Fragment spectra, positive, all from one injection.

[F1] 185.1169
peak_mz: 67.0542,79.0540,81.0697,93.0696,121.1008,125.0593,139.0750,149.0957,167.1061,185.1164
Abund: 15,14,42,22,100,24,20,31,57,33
annotation: C5H7+ loss of C5H10O3,C6H7+ loss of C4H10O3,C6H9+ loss of C4H8O3,C7H9+ loss of C3H8O3,C9H13+ loss of CH2O2 + H2O,C7H9O2+ loss of C3H8O,C8H11O2+ loss of C2H6O,C10H13O+ loss of 2 H2O,C10H15O2+ loss of H2O,C10H17O3+ (precursor)
Annotation: C10H17O3+; most likely C10H16O3 as [M+H]+. No structure assigned. Confidence 0.93. Retention time: 3.3 min.

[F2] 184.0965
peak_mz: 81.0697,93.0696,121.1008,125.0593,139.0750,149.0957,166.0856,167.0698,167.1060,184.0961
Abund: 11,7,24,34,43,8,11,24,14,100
annotation: C6H9+ loss of C3H5NO3,C7H9+ loss of C2H5NO3,-,C7H9O2+ loss of C2H5NO,C8H11O2+ loss of CH3NO,-,C9H12NO2+ loss of H2O,C9H11O3+ loss of NH3,-,C9H14NO3+ (precursor)
Annotation: Ion formula C9H14NO3+; adduct and structure open. Confidence 1.00. Retention time: 3.3 min.

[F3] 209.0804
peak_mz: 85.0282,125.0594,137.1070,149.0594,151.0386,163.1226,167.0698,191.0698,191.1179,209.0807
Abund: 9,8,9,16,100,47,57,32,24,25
annotation: C4H5O2+ loss of C7H8O2,C7H9O2+ loss of C4H4O2,-,C9H9O2+ loss of C2H4O2,C8H7O3+ loss of C3H6O,-,C9H11O3+ loss of C2H2O,C11H11O3+ loss of H2O,-,C11H13O4+ (precursor)
Annotation: C11H13O4+; most likely C11H12O4 as [M+H]+. No structure assigned. Confidence 0.94. Retention time: 3.3 min.

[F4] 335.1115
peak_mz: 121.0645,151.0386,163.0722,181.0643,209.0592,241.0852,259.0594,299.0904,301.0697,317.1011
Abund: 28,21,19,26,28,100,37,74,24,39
annotation: C8H9O+,C8H7O3+ loss of C9H12O4,-,C13H9O+ loss of C4H10O6,C14H9O2+ loss of C3H10O5,C15H13O3+ loss of C2H6O4,C14H11O5+ loss of C3H8O2,C17H15O5+ loss of 2 H2O,C16H13O6+ loss of CH6O,C17H17O6+ loss of H2O
Annotation: C17H19O7+; most likely C17H18O7 as [M+H]+. No structure assigned. Confidence 0.94. Retention time: 3.3 min.

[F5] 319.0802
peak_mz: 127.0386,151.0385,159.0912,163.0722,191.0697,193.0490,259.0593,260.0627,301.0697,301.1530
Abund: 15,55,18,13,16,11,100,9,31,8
annotation: C6H7O3+ loss of C10H8O4,C8H7O3+ loss of C8H8O4,-,-,C11H11O3+ loss of C5H4O4,C10H9O4+ loss of C6H6O3,C14H11O5+ loss of C2H4O2,-,C16H13O6+ loss of H2O,-
Annotation: Ion formula C16H15O7+; adduct and structure open. Confidence 1.00. Retention time: 3.3 min.

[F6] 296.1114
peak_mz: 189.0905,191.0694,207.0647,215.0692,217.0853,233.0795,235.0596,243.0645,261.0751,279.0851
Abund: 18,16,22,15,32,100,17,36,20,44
annotation: C12H13O2+ loss of C2H5NO4,C11H11O3+ loss of C3H7NO3,C11H11O4+ loss of C3H7NO2,C13H11O3+ loss of CH7NO3,C13H13O3+ loss of CH5NO3,C13H13O4+ loss of CH5NO2,C12H11O5+ loss of C2H7NO,C14H11O4+ loss of 2 H2O + NH3,C14H13O5+ loss of H2O + NH3,C14H15O6+ loss of NH3
Annotation: C14H18NO6+; most likely C14H14O6 as [M+NH4]+. No structure assigned. Confidence 0.95. Retention time: 3.3 min.

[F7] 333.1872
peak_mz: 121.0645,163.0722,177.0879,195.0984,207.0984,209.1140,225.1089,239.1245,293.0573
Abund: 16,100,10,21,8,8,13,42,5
annotation: C8H9O+,C6H7N6+ loss of C6H18O5,C7H9N6+ loss of C5H16O5,-,-,-,-,C9H15N6O2+ loss of C3H10O3,-
Annotation: C12H25N6O5+; most likely C12H24N6O5 as [M+H]+. No structure assigned. Confidence 0.95. Retention time: 3.3 min.
Possible structures for C12H24N6O5 [M+H]+ (probability): COCN(COC)c1nc(NCO)nc(N(COC)COC)n1: 0.47 | COCNc1nc(N(CO)COC)nc(N(COC)COC)n1: 0.30 | not listed: 0.23

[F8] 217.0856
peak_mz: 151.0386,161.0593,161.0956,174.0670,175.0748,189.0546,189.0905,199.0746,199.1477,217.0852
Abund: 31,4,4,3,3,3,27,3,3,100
annotation: C8H7O3+ loss of C5H6,C10H9O2+ loss of C3H4O,C11H13O+ loss of C2O2,-,C11H11O2+ loss of C2H2O,C11H9O3+ loss of C2H4,C12H13O2+ loss of CO,C13H11O2+ loss of H2O,-,C13H13O3+ (precursor)
Annotation: Ion formula C13H13O3+; adduct and structure open. Confidence 1.00. Retention time: 3.3 min.

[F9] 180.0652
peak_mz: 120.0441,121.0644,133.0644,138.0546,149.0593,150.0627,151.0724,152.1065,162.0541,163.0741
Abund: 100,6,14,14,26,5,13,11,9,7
annotation: C7H6NO+ loss of C2H4O2,C8H9O+ loss of CHNO2,-,C7H8NO2+ loss of C2H2O,-,-,-,-,C9H8NO2+ loss of H2O,-
Annotation: C9H10NO3+; most likely C9H9NO3 as [M+H]+. No structure assigned. Confidence 0.98. Retention time: 3.3 min.
Possible structures for C9H9NO3 [M+H]+ (probability): N-Acetylanthranilic acid, CC(=O)Nc1ccccc1C(=O)O: 0.52 | 1-(3-hydroxy-3H-2,1-benzoxazol-1-yl)ethanone, CC(=O)N1OC(O)c2ccccc21: 0.07 | not listed: 0.41

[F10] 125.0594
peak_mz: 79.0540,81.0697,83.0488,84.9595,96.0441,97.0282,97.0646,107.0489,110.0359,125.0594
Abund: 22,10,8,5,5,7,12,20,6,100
annotation: C6H7+ loss of CH2O2,C6H9+ loss of CO2,C5H7O+ loss of C2H2O,-,-,C5H5O2+ loss of C2H4,C6H9O+ loss of CO,C7H7O+ loss of H2O,C6H6O2+•,C7H9O2+ (precursor)
Annotation: Ion formula C7H9O2+; adduct and structure open. Confidence 1.00. Retention time: 3.3 min.

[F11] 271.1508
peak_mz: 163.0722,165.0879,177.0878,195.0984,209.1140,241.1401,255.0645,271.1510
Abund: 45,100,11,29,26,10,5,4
annotation: -,C8H14NaO2+ loss of C4H10O3,-,C9H16NaO3+ loss of C3H8O2,C10H18NaO3+ loss of C2H6O2,C11H22NaO4+ loss of CH2O,-,C12H24NaO5+ (precursor)
Annotation: Ion formula C12H24NaO5+; adduct and structure open. This ion alone may not settle the call. Confidence 0.91. Retention time: 3.3 min.

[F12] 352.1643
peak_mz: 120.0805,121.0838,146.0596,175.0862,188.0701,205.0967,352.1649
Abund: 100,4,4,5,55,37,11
annotation: C8H10N+ phenylalanine immonium,-,C9H8NO+,C10H11N2O+ loss of C10H11NO2,C11H10NO2+ (*C(Cc1c[nH]c2ccccc12)C(=O)O),C11H13N2O2+ (*NC(Cc1c[nH]c2ccccc12)C(=O)O),C20H22N3O3+ (precursor)
Annotation: [M+H]+ of H-phe-trp-oh (C20H21N3O3); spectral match. NC(Cc1ccccc1)C(=O)NC(Cc1c[nH]c2ccccc12)C(=O)O Isomers are not excluded. Retention time: 3.3 min.

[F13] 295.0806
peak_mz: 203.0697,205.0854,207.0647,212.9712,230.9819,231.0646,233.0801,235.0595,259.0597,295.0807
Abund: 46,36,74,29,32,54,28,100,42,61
annotation: C12H11O3+ loss of C2H4O4,C12H13O3+ loss of C2H2O4,C11H11O4+ loss of C3H4O3,-,-,C13H11O4+ loss of CH2O2 + H2O,C13H13O4+ loss of CH2O3,C12H11O5+ loss of C2H4O2,C14H11O5+ loss of 2 H2O,C14H15O7+ (precursor)
Annotation: Ion formula C14H15O7+; adduct and structure open. Confidence 0.99. Retention time: 3.3 min.

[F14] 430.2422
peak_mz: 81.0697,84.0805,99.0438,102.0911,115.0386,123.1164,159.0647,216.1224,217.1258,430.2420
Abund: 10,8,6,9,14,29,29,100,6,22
annotation: C6H9+,C5H10N+,C5H7O2+,C5H12NO+,C5H7O3+,C9H15+,C7H11O4+,C10H18NO4+,-,C21H36NO8+ (precursor)
Annotation: Ion formula C21H36NO8+; adduct and structure open. Likely class: Carboxylic acids and derivatives. Confidence 0.99. Retention time: 3.3 min.

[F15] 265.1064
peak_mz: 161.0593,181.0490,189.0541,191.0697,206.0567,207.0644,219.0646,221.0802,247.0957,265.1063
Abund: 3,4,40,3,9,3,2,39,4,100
annotation: C10H9O2+ loss of C4H8O3,C9H9O4+ loss of C5H8O,C11H9O3+ loss of C3H8O2,C11H11O3+ loss of C3H6O2,C11H10O4+•,C11H11O4+ loss of C3H6O,C12H11O4+ loss of C2H6O,C12H13O4+ loss of C2H4O,C14H15O4+ loss of H2O,C14H17O5+ (precursor)
Annotation: Ion formula C14H17O5+; adduct and structure open. Confidence 1.00. Retention time: 3.4 min.

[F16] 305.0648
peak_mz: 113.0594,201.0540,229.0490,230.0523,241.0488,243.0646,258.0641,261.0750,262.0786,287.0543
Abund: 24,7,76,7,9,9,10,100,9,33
annotation: -,C12H9O3+ loss of C3H4O4,C13H9O4+ loss of C2H4O3,-,C14H9O4+ loss of CH2O2 + H2O,C14H11O4+ loss of CH2O3,-,C14H13O5+ loss of CO2,-,C15H11O6+ loss of H2O
Annotation: C15H13O7+; most likely C15H12O7 as [M+H]+. No structure assigned. Confidence 0.98. Retention time: 3.4 min.

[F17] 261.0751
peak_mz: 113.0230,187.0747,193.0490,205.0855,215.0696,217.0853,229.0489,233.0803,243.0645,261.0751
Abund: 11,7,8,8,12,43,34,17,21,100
annotation: C5H5O3+ loss of C9H8O2,C12H11O2+ loss of C2H2O3,C10H9O4+ loss of C4H4O,C12H13O3+ loss of C2O2,C13H11O3+ loss of CH2O2,C13H13O3+ loss of CO2,C13H9O4+ loss of CH4O,C13H13O4+ loss of CO,C14H11O4+ loss of H2O,C14H13O5+ (precursor)
Annotation: Ion formula C14H13O5+; adduct and structure open. Confidence 1.00. Retention time: 3.4 min.

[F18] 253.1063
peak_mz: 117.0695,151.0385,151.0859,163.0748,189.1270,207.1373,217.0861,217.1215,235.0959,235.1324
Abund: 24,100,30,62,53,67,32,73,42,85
annotation: C9H9+ loss of C4H8O5,C8H7O3+ loss of C5H10O2,-,C10H11O2+ loss of C3H6O3,-,-,C13H13O3+ loss of 2 H2O,-,C13H15O4+ loss of H2O,-
Annotation: C13H17O5+; most likely C13H16O5 as [M+H]+. No structure assigned. Confidence 0.96. Retention time: 3.5 min.

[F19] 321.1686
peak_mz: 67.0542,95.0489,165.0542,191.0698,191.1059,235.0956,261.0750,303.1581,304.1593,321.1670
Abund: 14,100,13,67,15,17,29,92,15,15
annotation: C5H7+,C6H7O+,C9H9O3+ loss of C9H16O2,C11H11O3+ loss of C7H14O2,C12H15O2+ loss of C6H10O3,C13H15O4+ loss of C5H10O,-,C18H23O4+ loss of H2O,-,C18H25O5+ (precursor)
Annotation: C18H25O5+; most likely C18H24O5 as [M+H]+. No structure assigned. Confidence 0.92. Retention time: 3.5 min.

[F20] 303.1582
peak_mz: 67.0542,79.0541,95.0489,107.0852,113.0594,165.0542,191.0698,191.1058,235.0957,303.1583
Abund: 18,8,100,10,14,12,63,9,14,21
annotation: C5H7+,C6H7+,C6H7O+,C8H11+ loss of C10H12O4,C6H9O2+ loss of C12H14O2,C9H9O3+ loss of C9H14O,C11H11O3+ loss of C7H12O,C12H15O2+ loss of C6H8O2,C13H15O4+ loss of C5H8,C18H23O4+ (precursor)
Annotation: Ion formula C18H23O4+; adduct and structure open. Confidence 1.00. Retention time: 3.5 min.

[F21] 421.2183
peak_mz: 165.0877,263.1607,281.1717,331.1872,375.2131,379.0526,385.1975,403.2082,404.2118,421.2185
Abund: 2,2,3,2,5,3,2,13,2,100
annotation: C8H14NaO2+,C14H24NaO3+ loss of C7H10O4,C14H26NaO4+ loss of C7H8O3,C18H28NaO4+ loss of C3H6O3,C20H32NaO5+ loss of CH2O2,-,-,C21H32NaO6+ loss of H2O,-,C21H34NaO7+ (precursor)
Annotation: C21H34NaO7+; most likely C21H34O7 as [M+Na]+. No structure assigned. Confidence 0.96. Retention time: 3.5 min.

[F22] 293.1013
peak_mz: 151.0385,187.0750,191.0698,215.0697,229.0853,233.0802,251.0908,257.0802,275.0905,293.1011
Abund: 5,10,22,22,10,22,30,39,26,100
annotation: C8H7O3+ loss of C7H10O3,C12H11O2+ loss of C3H6O4,C11H11O3+ loss of C4H6O3,C13H11O3+ loss of C2H6O3,C14H13O3+ loss of CH2O2 + H2O,C13H13O4+ loss of C2H4O2,C13H15O5+ loss of C2H2O,C15H13O4+ loss of 2 H2O,C15H15O5+ loss of H2O,C15H17O6+ (precursor)
Annotation: C15H17O6+; most likely C15H16O6 as [M+H]+. No structure assigned. Confidence 0.98. Retention time: 3.5 min.

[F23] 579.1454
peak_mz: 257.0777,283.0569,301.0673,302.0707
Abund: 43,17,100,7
annotation: C13H14NaO4+,C14H12NaO5+,C14H14NaO6+,-
Annotation: Ion formula C28H28NaO12+; adduct and structure open. Confidence 0.97. Retention time: 3.5 min.

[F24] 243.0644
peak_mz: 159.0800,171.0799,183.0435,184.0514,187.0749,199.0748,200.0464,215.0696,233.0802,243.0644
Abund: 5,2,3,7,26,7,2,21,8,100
annotation: C11H11O+ loss of C3O3,C12H11O+ loss of C2O3,C12H7O2+ loss of C2H4O2,C12H8O2+•,C12H11O2+ loss of C2O2,C13H11O2+ loss of CO2,-,C13H11O3+ loss of CO,-,C14H11O4+ (precursor)
Annotation: Ion formula C14H11O4+; adduct and structure open. Confidence 1.00. Retention time: 3.5 min.

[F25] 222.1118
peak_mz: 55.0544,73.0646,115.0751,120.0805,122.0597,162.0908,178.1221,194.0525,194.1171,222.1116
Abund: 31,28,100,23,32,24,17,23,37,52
annotation: C4H7+ loss of C8H9NO3,C4H9O+ loss of C8H7NO2,C6H11O2+ loss of C6H5NO,C8H10N+ loss of C4H6O3,C7H8NO+ loss of C5H8O2,C10H12NO+ loss of C2H4O2,C11H16NO+ loss of CO2,-,C11H16NO2+ loss of CO,C12H16NO3+ (precursor)
Annotation: Ion formula C12H16NO3+; adduct and structure open. Confidence 0.99. Retention time: 3.5 min.

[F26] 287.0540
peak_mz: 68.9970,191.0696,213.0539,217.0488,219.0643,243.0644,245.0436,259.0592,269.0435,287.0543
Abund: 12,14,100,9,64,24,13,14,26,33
annotation: C3HO2+,-,C13H9O3+ loss of C2H2O3,C12H9O4+ loss of C3H2O2,-,C14H11O4+ loss of CO2,C13H9O5+ loss of C2H2O,C14H11O5+ loss of CO,C15H9O5+ loss of H2O,C15H11O6+ (precursor)
Annotation: Ion formula C15H11O6+; adduct and structure open. Confidence 1.00. Retention time: 3.5 min.

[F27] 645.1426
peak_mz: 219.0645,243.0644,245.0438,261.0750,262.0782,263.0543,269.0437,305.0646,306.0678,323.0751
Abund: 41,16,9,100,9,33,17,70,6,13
annotation: C12H11O4+,C14H11O4+,C13H9O5+,C14H13O5+,-,C13H11O6+,C15H9O5+,C15H13O7+,-,C15H15O8+
Annotation: Ion formula C30H29O16+; adduct and structure open. Confidence 0.94. Retention time: 3.6 min.

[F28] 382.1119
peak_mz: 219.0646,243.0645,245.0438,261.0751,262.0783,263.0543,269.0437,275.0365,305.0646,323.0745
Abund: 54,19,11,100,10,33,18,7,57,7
annotation: C12H11O4+ loss of C5H9NO5,C14H11O4+ loss of C3H9NO5,C13H9O5+ loss of C4H11NO4,C14H13O5+ loss of C3H7NO4,-,C13H11O6+ loss of C4H9NO3,C15H9O5+ loss of C2H11NO4,-,C15H13O7+ loss of C2H7NO2,C15H15O8+ loss of C2H5NO
Annotation: C17H20NO9+; most likely C17H16O9 as [M+NH4]+. No structure assigned. Confidence 0.93. Retention time: 3.6 min.

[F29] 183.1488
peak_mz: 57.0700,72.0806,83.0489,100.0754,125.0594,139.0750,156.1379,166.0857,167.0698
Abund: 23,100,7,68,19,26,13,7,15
annotation: C4H9+ loss of C6H10N2O,C4H10N+ loss of C6H9NO,C5H7O+ loss of C5H12N2,C5H10NO+ loss of C5H9N,-,-,C9H18NO+ loss of HCN,-,-
Annotation: Ion formula C10H19N2O+; adduct and structure open. Confidence 1.00. Retention time: 3.6 min.

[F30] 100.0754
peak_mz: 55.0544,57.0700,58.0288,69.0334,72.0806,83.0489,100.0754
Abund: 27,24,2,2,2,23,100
annotation: C4H7+ loss of CH3NO,C4H9+ loss of HNCO,C2H4NO+ loss of C3H6,C4H5O+ loss of CH5N,C4H10N+ loss of CO,C5H7O+ loss of NH3,C5H10NO+ (precursor)
Annotation: Ion formula C5H10NO+; adduct and structure open. Confidence 1.00. Retention time: 3.6 min.

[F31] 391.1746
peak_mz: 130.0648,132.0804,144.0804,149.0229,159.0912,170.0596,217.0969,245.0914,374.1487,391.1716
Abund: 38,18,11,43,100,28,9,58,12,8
annotation: C9H8N+ indolylmethyl (quinolinium),C9H10N+ (*Cc1c[nH]c2ccccc12),C10H10N+,C8H5O3+,C10H11N2+ tryptophan immonium,C11H8NO+,C12H13N2O2+ loss of C10H10N2O,C13H13N2O3+ loss of C9H10N2,C22H20N3O3+ loss of NH3,C22H23N4O3+ (precursor)
Annotation: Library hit: H-trp-trp-oh; C22H22N4O3; [M+H]+; NC(Cc1c[nH]c2ccccc12)C(=O)NC(Cc1c[nH]c2ccccc12)C(=O)O. Stereochemistry is not determined. Compound class: Organic acids and derivatives / Carboxylic acids and derivatives. Retention time: 3.6 min.

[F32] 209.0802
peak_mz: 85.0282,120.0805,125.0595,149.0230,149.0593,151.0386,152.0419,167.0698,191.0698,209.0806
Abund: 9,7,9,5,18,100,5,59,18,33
annotation: C4H5O2+ loss of C7H8O2,-,C7H9O2+ loss of C4H4O2,C8H5O3+ loss of C3H8O,C9H9O2+ loss of C2H4O2,C8H7O3+ loss of C3H6O,-,C9H11O3+ loss of C2H2O,C11H11O3+ loss of H2O,C11H13O4+ (precursor)
Annotation: Ion formula C11H13O4+; adduct and structure open. Confidence 1.00. Retention time: 3.6 min.

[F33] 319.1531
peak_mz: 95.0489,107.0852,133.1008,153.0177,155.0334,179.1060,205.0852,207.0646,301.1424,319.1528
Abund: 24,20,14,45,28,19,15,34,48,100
annotation: C6H7O+,C8H11+,C10H13+ loss of C8H10O5,C7H5O4+ loss of C11H18O,C7H7O4+ loss of C11H16O,C11H15O2+ loss of C7H8O3,C12H13O3+ loss of C6H10O2,C11H11O4+ loss of C7H12O,C18H21O4+ loss of H2O,C18H23O5+ (precursor)
Annotation: Ion formula C18H23O5+; adduct and structure open. Confidence 1.00. Retention time: 3.6 min.

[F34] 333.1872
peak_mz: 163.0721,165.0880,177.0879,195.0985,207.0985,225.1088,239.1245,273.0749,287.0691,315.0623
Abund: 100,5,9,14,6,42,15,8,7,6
annotation: C6H7N6+ loss of C6H18O5,C6H9N6+ loss of C6H16O5,C7H9N6+ loss of C5H16O5,-,-,-,C9H15N6O2+ loss of C3H10O3,-,-,-
Annotation: C12H25N6O5+; most likely C12H24N6O5 as [M+H]+. No structure assigned. Confidence 0.95. Retention time: 3.7 min.
Possible structures for C12H24N6O5 [M+H]+ (probability): COCN(COC)c1nc(NCO)nc(N(COC)COC)n1: 0.47 | COCNc1nc(N(CO)COC)nc(N(COC)COC)n1: 0.30 | not listed: 0.23

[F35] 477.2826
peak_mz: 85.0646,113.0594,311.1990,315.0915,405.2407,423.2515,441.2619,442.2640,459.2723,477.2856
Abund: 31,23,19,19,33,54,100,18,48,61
annotation: C5H9O+,C6H9O2+,C21H27O2+ loss of C6H14O5,-,C27H33O3+ loss of H8O4,C27H35O4+ loss of 3 H2O,C27H37O5+ loss of 2 H2O,-,C27H39O6+ loss of H2O,C27H41O7+ (precursor)
Annotation: Ion formula C27H41O7+; adduct and structure open. Confidence 1.00. Retention time: 3.7 min.

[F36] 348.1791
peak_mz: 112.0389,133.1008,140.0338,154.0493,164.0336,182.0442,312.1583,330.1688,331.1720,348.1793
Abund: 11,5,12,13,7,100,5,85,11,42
annotation: C5H6NO2+,C10H13+,C6H6NO3+,C7H8NO3+ loss of C12H18O2,C8H6NO3+ loss of C11H20O2,C8H8NO4+ loss of C11H18O,C19H22NO3+ loss of 2 H2O,C19H24NO4+ loss of H2O,-,C19H26NO5+ (precursor)
Annotation: C19H26NO5+; most likely C19H25NO5 as [M+H]+. No structure assigned. Confidence 0.99. Retention time: 3.7 min.

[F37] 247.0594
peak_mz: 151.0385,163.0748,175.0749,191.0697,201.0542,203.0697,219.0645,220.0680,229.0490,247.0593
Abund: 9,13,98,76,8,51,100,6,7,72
annotation: C8H7O3+ loss of C5H4O2,C10H11O2+ loss of C3O3,C11H11O2+ loss of C2O3,C11H11O3+ loss of C2O2,C12H9O3+ loss of CH2O2,C12H11O3+ loss of CO2,C12H11O4+ loss of CO,-,C13H9O4+ loss of H2O,C13H11O5+ (precursor)
Annotation: Ion formula C13H11O5+; adduct and structure open. Confidence 1.00. Retention time: 3.7 min.

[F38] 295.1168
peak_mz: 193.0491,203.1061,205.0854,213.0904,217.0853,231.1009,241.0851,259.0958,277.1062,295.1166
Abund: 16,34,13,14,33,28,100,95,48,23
annotation: C10H9O4+ loss of C5H10O2,C13H15O2+ loss of C2H4O4,C12H13O3+ loss of C3H6O3,C14H13O2+ loss of CH6O4,C13H13O3+ loss of C2H6O3,C14H15O3+ loss of CH2O2 + H2O,C15H13O3+ loss of 3 H2O,C15H15O4+ loss of 2 H2O,C15H17O5+ loss of H2O,C15H19O6+ (precursor)
Annotation: Ion formula C15H19O6+; adduct and structure open. Confidence 1.00. Retention time: 3.7 min.

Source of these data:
Organism or sample type: Alternaria
Mass spectrometer: Q Exactive
Sample metadata: time: 3 weeks; material: fungal culture extract; extract: ethyl acetate; method: C18 reverse phase, positive ESI, Q Exactive
Title: Chemical and Genetic Fungal Diversity
Keywords: LCMS, ALTERNARIA
Repository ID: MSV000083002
